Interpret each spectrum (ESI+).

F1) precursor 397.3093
dominant (>30%) | 397.3100 [C27H41O2+ precursor]
intermediate (10-30%) | 95.0854 [C7H11+],107.0855 [C8H11+],213.1639 [C16H21+ loss of C11H20O2]
minor (<10%) | 52.0478,80.0912,93.0698 [C7H9+],97.1011 [C7H13+],109.1011 [C8H13+],121.1011 [C9H13+],133.1014 [C10H13+],145.1009 [C11H13+],159.1167 [C12H15+],161.1320 [C12H17+],199.1483 [C15H19+ loss of C12H22O2],255.2076
Best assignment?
Composition C27H41O2+; not identified further. Class: Steroids and steroid derivatives. (p = 1.00). Eluted at 351 s.

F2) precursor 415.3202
dominant (>30%) | 397.3092 [C27H41O2+ loss of H2O]
intermediate (10-30%) | 119.0856 [C9H11+],145.1011 [C11H13+],159.1168 [C12H15+],398.3117
minor (<10%) | 52.9546,81.0702 [C6H9+],93.0699 [C7H9+],97.1011 [C7H13+],105.0700 [C8H9+],107.0851 [C8H11+],109.1013 [C8H13+],133.1010 [C10H13+],147.1170 [C11H15+],173.1332 [C13H17+],199.1482 [C15H19+],227.1800 [C17H23+ loss of C10H20O3],255.2087,297.6962,415.3256
Best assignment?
Composition C27H43O3+; not identified further. Class: Steroids and steroid derivatives. (p = 1.00). Eluted at 351 s.

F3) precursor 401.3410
dominant (>30%) | 81.0699 [C6H9+],145.1010 [C11H13+],147.1164 [C11H15+],159.1164 [C12H15+],383.3301 [C27H43O+ loss of H2O],401.3424 [C27H45O2+ precursor]
intermediate (10-30%) | 95.0856 [C7H11+],107.0854 [C8H11+],109.1012 [C8H13+],121.1009 [C9H13+],133.1007 [C10H13+],135.1168 [C10H15+],173.1323 [C13H17+],213.1629 [C16H21+ loss of C11H24O2],255.2103 [C19H27+ loss of C8H18O2],275.2364 [C19H31O+ loss of C8H14O],289.2517 [C20H33O+ loss of C7H12O],384.3360
minor (<10%) | 51.0486,69.0703 [C5H9+],112.9693,119.0856 [C9H11+],123.1166 [C9H15+],131.0848 [C10H11+],161.1320 [C12H17+],180.1573,183.9800,185.1330 [C14H17+],227.1801 [C17H23+ loss of C10H22O2],283.2613
What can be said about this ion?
Composition C27H45O2+; not identified further. Class: Steroids and steroid derivatives. (p = 1.00). Eluted at 360 s.

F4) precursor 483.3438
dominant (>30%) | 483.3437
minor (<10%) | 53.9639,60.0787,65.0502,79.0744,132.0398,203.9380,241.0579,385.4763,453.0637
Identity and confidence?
Unknown. Eluted at 366 s.

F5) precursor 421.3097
dominant (>30%) | 95.0854 [C7H11+],145.1007 [C11H13+],161.1325 [C12H17+],173.1325 [C13H17+],175.1481 [C13H19+],185.1328 [C14H17+],187.1478 [C14H19+],199.1476 [C15H19+],421.3089 [C29H41O2+ precursor]
intermediate (10-30%) | 81.0700 [C6H9+],93.0699 [C7H9+],107.0855 [C8H11+],109.1010 [C8H13+],119.0855 [C9H11+],121.1010 [C9H13+],131.0851 [C10H11+],133.1010 [C10H13+],147.1166 [C11H15+],149.1324 [C11H17+],157.1009 [C12H13+],159.1162 [C12H15+],163.1481 [C12H19+],171.1170 [C13H15+],177.1635 [C13H21+],183.1169 [C14H15+],189.1635 [C14H21+],201.1636 [C15H21+],207.1378 [C13H19O2+],213.1637 [C16H21+],215.1802 [C16H23+],219.1376 [C14H19O2+],229.1223 [C15H17O2+ loss of C14H24],231.1377 [C15H19O2+ loss of C14H22],233.1541 [C15H21O2+ loss of C14H20],239.1792 [C18H23+ loss of C11H18O2],375.3032 [C28H39+ loss of CH2O2]
Identity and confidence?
Composition C29H41O2+; not identified further. (p = 0.99). Eluted at 366 s.

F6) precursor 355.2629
dominant (>30%) | 107.0853 [C8H11+],109.1012 [C8H13+],355.2628 [C24H35O2+ precursor]
intermediate (10-30%) | 179.0334
minor (<10%) | 55.9896,81.0699 [C6H9+],93.0697 [C7H9+],95.0853 [C7H11+],105.0699 [C8H9+],109.8895,113.8647,119.0852 [C9H11+],121.1013 [C9H13+],131.0862 [C10H11+],133.1013 [C10H13+],135.1168 [C10H15+],145.1017 [C11H13+],161.1328 [C12H17+ loss of C12H18O2],173.1325 [C13H17+ loss of C11H18O2],175.1474 [C13H19+ loss of C11H16O2],197.0445,229.1582 [C16H21O+ loss of C8H14O],231.1739 [C16H23O+ loss of C8H12O],299.0906,337.2538 [C24H33O+ loss of H2O],340.7937
Identity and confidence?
Composition C24H35O2+; not identified further. (p = 1.00). Eluted at 366 s.

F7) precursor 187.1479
dominant (>30%) | 145.1011 [C11H13+ loss of C3H6],187.1480 [C14H19+ precursor]
intermediate (10-30%) | 131.0855 [C10H11+ loss of C4H8],159.1169 [C12H15+ loss of C2H4]
minor (<10%) | 75.0625,88.0214,119.0854 [C9H11+ loss of C5H8],123.9643,164.9819
Annotation?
Composition C14H19+; not identified further. (p = 1.00). Eluted at 367 s.

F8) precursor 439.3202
dominant (>30%) | 119.0854 [C9H11+],145.1010 [C11H13+],161.1324 [C12H17+],175.1480 [C13H19+],185.1323 [C14H17+],187.1480 [C14H19+],231.1377 [C15H19O2+],233.1534 [C15H21O2+],439.3197 [C29H43O3+ precursor]
intermediate (10-30%) | 81.0699 [C6H9+],93.0701 [C7H9+],95.0853 [C7H11+],105.0699 [C8H9+],107.0854 [C8H11+],109.1011 [C8H13+],121.1012 [C9H13+],131.0854 [C10H11+],133.1009 [C10H13+],135.1167 [C10H15+],147.1167 [C11H15+],149.1323 [C11H17+],157.1012 [C12H13+],159.1167 [C12H15+],163.1482 [C12H19+],171.1164 [C13H15+],173.1322 [C13H17+],177.1634,189.1635 [C14H21+],193.1583,199.1482 [C15H19+],201.1634 [C15H21+],203.1804,207.1376,227.1800,245.1525,421.3099 [C29H41O2+ loss of H2O]
What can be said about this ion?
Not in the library, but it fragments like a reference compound (CC(=CCCC(C)C1CCC2(C)C3=CCC4C(C)(C)C(=O)CCC4(C)C3CCC12C)C(=O)O) offset by -16.0313 = -CH4. Likely C29H42O3, observed as [M+H]+. Treat the relationship as a lead only. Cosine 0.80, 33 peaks. Eluted at 367 s.

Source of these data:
Organism or sample type: Rattus
Instrument: Q Exactive
Preparation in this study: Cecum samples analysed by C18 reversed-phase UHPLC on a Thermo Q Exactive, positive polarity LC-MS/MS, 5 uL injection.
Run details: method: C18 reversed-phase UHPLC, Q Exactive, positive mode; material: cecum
Dataset: SEED - Rat Cecum
Repository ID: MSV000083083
